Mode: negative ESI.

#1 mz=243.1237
**major, 20-100%** 174.9558	181.1231 [C11H17O2- (CH2O3 lost)]	183.1023 [C10H15O3- (C2H4O2 lost)]	225.1131 [C12H17O4- (H2O lost)]	243.1234 [C12H19O5- precursor]
Composition C12H19O5-; not identified further.

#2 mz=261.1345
**major, 20-100%** 125.0973 [C8H13O-]	187.0980 [C9H15O4- (C3H6O2 lost)]	261.1347 [C12H21O6- precursor]
Composition C12H21O6-; not identified further. Likely class: Hydroxy acids and derivatives.

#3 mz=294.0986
**moderate, 5-20%** 206.0826 [C11H12NO3- (C3H4O3 lost)]
**major, 20-100%** 204.0669 [C11H10NO3- (C3H6O3 lost)]	217.0747 [C12H11NO3-•]	249.0648 [C12H11NO5-•]	250.0725 [C12H12NO5- (C2H4O lost)]	294.0986 [C14H16NO6- precursor]
C14H16NO6-; most likely C14H17NO6 as [M-H]-. No structure assigned.
Structure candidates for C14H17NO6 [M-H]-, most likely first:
COc1cc(C=CC(=O)NC(C(=O)O)C(C)O)ccc1O (in silico): 0.07
COC(=Cc1ccc(O)cc1)C(=O)NC(C(=O)O)C(C)O: 0.03
something else: 0.90

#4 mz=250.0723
**major, 20-100%** 162.0564 [C9H8NO2- (C3H4O3 lost)]	188.0721 [C11H10NO2- (CH2O3 lost)]	206.0484	206.0825 [C11H12NO3- (CO2 lost)]	250.0725 [C12H12NO5- precursor]
C12H12NO5-; most likely C12H13NO5 as [M-H]-. No structure assigned.

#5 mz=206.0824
**moderate, 5-20%** 58.0295 [C2H4NO-]	70.0297 [C3H4NO-]	72.0454 [C3H6NO-]	162.0563 [C9H8NO2- (C2H4O lost)]
**major, 20-100%** 147.0454 [C9H7O2- (C2H5NO lost)]	164.0720 [C9H10NO2- (C2H2O lost)]	206.0825 [C11H12NO3- precursor]
Composition C11H12NO3-; not identified further. Likely class: Carboxylic acids and derivatives.

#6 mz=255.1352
**major, 20-100%** 114.0561 [C5H8NO2-]	140.0718 [C7H10NO2-]	211.1453 [C11H19N2O2- (CO2 lost)]	255.1352 [C12H19N2O4- precursor]
Composition C12H19N2O4-; not identified further. Likely class: Carboxylic acids and derivatives.

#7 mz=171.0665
**major, 20-100%** 109.0659 [C7H9O- (CH2O3 lost)]	127.0764 [C7H11O2- (CO2 lost)]	171.0677 [C8H11O4- precursor]
Composition C8H11O4-; not identified further.

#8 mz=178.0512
**major, 20-100%** 92.0506 [C6H6N- (C3H2O3 lost)]	134.0615 [C8H8NO- (CO2 lost)]	136.0407 [C7H6NO2- (C2H2O lost)]	178.0512 [C9H8NO3- precursor]
C9H8NO3-; most likely C9H9NO3 as [M-H]-. No structure assigned.
Structure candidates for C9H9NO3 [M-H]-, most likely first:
N-Acetylanthranilic acid, CC(=O)Nc1ccccc1C(=O)O: 0.46
4-Acetamidobenzoic acid, CC(=O)Nc1ccc(C(=O)O)cc1: 0.19
something else: 0.35

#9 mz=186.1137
**minor, 0-5%** 88.0403 [C3H6NO2- (C6H10O lost)]
**moderate, 5-20%** 114.0925 [C6H12NO- (C3H4O2 lost)]	130.0874 [C6H12NO2- (C3H4O lost)]	142.0873 [C7H12NO2- (C2H4O lost)]	186.1136 [C9H16NO3- precursor]
**major, 20-100%** 125.0972 [C8H13O- (CH3NO2 lost)]
Composition C9H16NO3-; not identified further.

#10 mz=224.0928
**moderate, 5-20%** 66.0347 [C4H4N-]
**major, 20-100%** 94.0299 [C5H4NO-]	124.0405 [C6H6NO2-]	224.0932 [C11H14NO4- precursor]
C11H14NO4-; most likely C11H15NO4 as [M-H]-. No structure assigned.

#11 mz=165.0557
**major, 20-100%** 72.9929 [C2HO3- (C7H8 lost)]	119.0503 [C8H7O- (CH2O2 lost)]	147.0453 [C9H7O2- (H2O lost)]	165.0557 [C9H9O3- precursor]
Composition C9H9O3-; not identified further.

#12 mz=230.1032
**major, 20-100%** 142.0874 [C7H12NO2- (C3H4O3 lost)]	168.1032 [C9H14NO2- (CH2O3 lost)]	186.0773 [C8H12NO4- (C2H4O lost)]	186.1137 [C9H16NO3- (CO2 lost)]	230.1051 [C10H16NO5- precursor]
C10H16NO5-; most likely C10H17NO5 as [M-H]-. No structure assigned. Likely class: Carboxylic acids and derivatives.

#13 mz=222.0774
**moderate, 5-20%** 136.0406 [C7H6NO2- (C4H6O2 lost)]	178.0876 [C10H12NO2- (CO2 lost)]
**major, 20-100%** 92.0506 [C6H6N-]	222.0775 [C11H12NO4- precursor]
C11H12NO4-; most likely C11H13NO4 as [M-H]-. No structure assigned.

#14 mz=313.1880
**minor, 0-5%** 59.0247	183.1393 [C11H19O2-]
**moderate, 5-20%** 192.1394 [C12H18NO-]	227.1766 [C12H23N2O2- (C2H2N2O2 lost)]
**major, 20-100%** 210.1500 [C12H20NO2-]	253.1559 [C13H21N2O3- (CH4N2O lost)]	270.1825 [C13H24N3O3- (HNCO lost)]	313.1883 [C14H25N4O4- precursor]
C14H25N4O4-; most likely C14H26N4O4 as [M-H]-. No structure assigned.
Structure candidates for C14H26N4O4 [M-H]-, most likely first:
NC(=O)NC(=O)CCCCCCCCCCC(=O)NC(N)=O (in silico): 0.11
something else: 0.89

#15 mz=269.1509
**moderate, 5-20%** 251.1401 [C13H19N2O3- (H2O lost)]
**major, 20-100%** 114.0560 [C5H8NO2-]	154.0872 [C8H12NO2-]	225.1608 [C12H21N2O2- (CO2 lost)]	227.1278	269.1506 [C13H21N2O4- precursor]
Composition C13H21N2O4-; not identified further. Likely class: Carboxylic acids and derivatives.

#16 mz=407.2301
**moderate, 5-20%** 179.1193 [C10H15N2O-]	196.1458 [C10H18N3O-]	343.2145 [C19H27N4O2- (CH2O2 + H2O lost)]
**major, 20-100%** 361.2252 [C19H29N4O3- (CH2O2 lost)]
Composition C20H31N4O5-; not identified further.

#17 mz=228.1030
**minor, 0-5%** 68.9979 [C3HO2-]	130.0876	156.0820 [C11H10N- (C3H4O2 lost)]	184.1132 [C13H14N- (CO2 lost)]	196.0771 [C13H10NO- (CH4O lost)]
**major, 20-100%** 158.0977 [C11H12N- (C3H2O2 lost)]	186.0926 [C12H12NO- (C2H2O lost)]	228.1033 [C14H14NO2- precursor]
Composition C14H14NO2-; not identified further.

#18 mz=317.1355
**moderate, 5-20%** 213.1136 [C11H17O4-]	256.1195 [C12H18NO5- (CH3NO2 lost)]
**major, 20-100%** 169.1237 [C10H17O2-]	230.1402 [C11H20NO4- (C2HNO3 lost)]	273.1461 [C12H21N2O5- (CO2 lost)]
Formula C13H22N2O7 ([M-H]-), rings plus double bonds: 4. No structure assigned.

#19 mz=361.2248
**minor, 0-5%** 71.0250 [C2H3N2O-]	125.0722 [C6H9N2O-]	153.0671 [C7H9N2O2-]	245.1298 [C14H17N2O2-]	257.1050	326.1877 [C19H24N3O2- (H2O + NH3 lost)]
**moderate, 5-20%** 115.0879 [C5H11N2O-]	179.1193 [C10H15N2O-]	196.1458 [C10H18N3O-]	214.1565 [C10H20N3O2-]
**major, 20-100%** 343.2144 [C19H27N4O2- (H2O lost)]	361.2253 [C19H29N4O3- precursor]
Composition C19H29N4O3-; not identified further. Likely class: Polypeptides.

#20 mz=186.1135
**moderate, 5-20%** 173.1012
**major, 20-100%** 171.1029	172.0981 [C8H14NO3- (CH2 lost)]	186.1136 [C9H16NO3- precursor]
C9H16NO3-; most likely C9H17NO3 as [M-H]-. No structure assigned.

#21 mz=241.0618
**minor, 0-5%** 157.0771 [C10H9N2- (C3O3 lost)]	198.0436
**major, 20-100%** 213.0670 [C12H9N2O2- (CO lost)]	241.0617 [C13H9N2O3- precursor]
C13H9N2O3-; most likely C13H10N2O3 as [M-H]-. No structure assigned.

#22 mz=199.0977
**moderate, 5-20%** 137.0970 [C9H13O- (CH2O3 lost)]	199.0971 [C10H15O4- precursor]
**major, 20-100%** 155.1076 [C9H15O2- (CO2 lost)]
C10H15O4-; most likely C10H16O4 as [M-H]-. No structure assigned.
Structure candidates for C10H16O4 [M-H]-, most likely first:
2,7-dimethyloct-4-enedioic acid, CC(CC=CCC(C)C(=O)O)C(=O)O: 0.11
2,6R-Dimethyl-2E-octen-1,8-dioic acid, CC(=CCCC(C)CC(=O)O)C(=O)O: 0.07
something else: 0.82

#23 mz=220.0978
**major, 20-100%** 72.0454 [C3H6NO-]	84.0455 [C4H6NO-]	147.0453 [C9H7O2- (C3H7NO lost)]	164.0718 [C9H10NO2- (C3H4O lost)]	220.0980 [C12H14NO3- precursor]
Composition C12H14NO3-; not identified further. Likely class: Carboxylic acids and derivatives.

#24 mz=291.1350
**moderate, 5-20%** 147.0452 [C9H7O2-]	219.1502 [C13H19N2O- (C2O3 lost)]	247.1448 [C14H19N2O2- (CO2 lost)]
**major, 20-100%** 115.0877 [C5H11N2O-]	143.0826 [C6H11N2O2-]	164.0718 [C9H10NO2-]	291.1351 [C15H19N2O4- precursor]
Composition C15H19N2O4-; not identified further. Likely class: Carboxylic acids and derivatives.

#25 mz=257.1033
**moderate, 5-20%** 257.1028 [C12H17O6- precursor]
**major, 20-100%** 151.1130 [C10H15O-]	169.1236 [C10H17O2- (C2O4 lost)]	213.1135 [C11H17O4- (CO2 lost)]
C12H17O6-; most likely C12H18O6 as [M-H]-. No structure assigned.

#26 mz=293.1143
**major, 20-100%** 73.0405 [C2H5N2O-]	74.0246 [C2H4NO2-]	115.0513 [C4H7N2O2-]	164.0718 [C9H10NO2-]	175.0514 [C9H7N2O2-]	249.0883 [C12H13N2O4- (C2H4O lost)]	263.1039 [C13H15N2O4- (CH2O lost)]	293.1147 [C14H17N2O5- precursor]
C14H17N2O5-; most likely C14H18N2O5 as [M-H]-. No structure assigned. Likely class: Carboxylic acids and derivatives.
Structure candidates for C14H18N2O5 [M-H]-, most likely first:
CC(=O)NC(CO)C(=O)NC(Cc1ccccc1)C(=O)O: 0.44
something else: 0.56

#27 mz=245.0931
**moderate, 5-20%** 70.0297 [C3H4NO-]	142.0662 [C10H8N-]	165.0555
**major, 20-100%** 58.0295 [C2H4NO-]	74.0247 [C2H4NO2- glycinate]	98.0248 [C4H4NO2-]	116.0357 [C4H6NO3- from *C(N=C(C)O)C(=O)O]	116.0505 [C8H6N- from *c1c[nH]c2ccccc12]	203.0827 [C11H11N2O2- (C2H2O lost)]	245.0931 [C13H13N2O3- precursor]
C13H14N2O3, seen as [M-H]-. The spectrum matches N-Acetyltryptophan, CC(O)=NC(Cc1c[nH]c2ccccc12)C(=O)O (MSI level 2). Belongs to Organic acids and derivatives > Carboxylic acids and derivatives.

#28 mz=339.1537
**moderate, 5-20%** 89.0243 [C3H5O3-]	112.9856 [C2H2NaO4-]	116.9285	138.0196 [C6H4NO3-]	174.9561	187.1168	257.1507 [C12H21N2O4- (C2H3NaO2 lost)]	272.0234	272.1697	289.1193
**major, 20-100%** 186.1135 [C9H16NO3-]	193.0505	261.1343 [C12H21O6- (C2H3N2Na lost)]	271.1663 [C13H23N2O4- (CHNaO2 lost)]
Composition C14H24N2NaO6-; not identified further. Likely class: Carboxylic acids and derivatives. Another ion of the same compound would help confirm this.

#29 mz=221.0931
**minor, 0-5%** 161.0723
**major, 20-100%** 137.0721 [C7H9N2O- (C4H4O2 lost)]	179.0828 [C9H11N2O2- (C2H2O lost)]	221.0934 [C11H13N2O3- precursor]
C11H13N2O3-; most likely C11H14N2O3 as [M-H]-. No structure assigned.
Structure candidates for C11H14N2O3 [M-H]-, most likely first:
CC(=O)Nc1cc(C)nc(C)c1OC(C)=O: 0.09
CC(=O)Nc1cc(C)cc(NC(C)=O)c1O (in silico): 0.03
CC(=O)Nc1cc(O)c(C)c(NC(C)=O)c1 (in silico): 0.03
something else: 0.85

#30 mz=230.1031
**major, 20-100%** 59.0135 [C2H3O2-]	130.0874 [C6H12NO2-]	169.1235	172.0979 [C8H14NO3- (C2H2O2 lost)]
C10H16NO5-; most likely C10H17NO5 as [M-H]-. No structure assigned. Likely class: Carboxylic acids and derivatives.
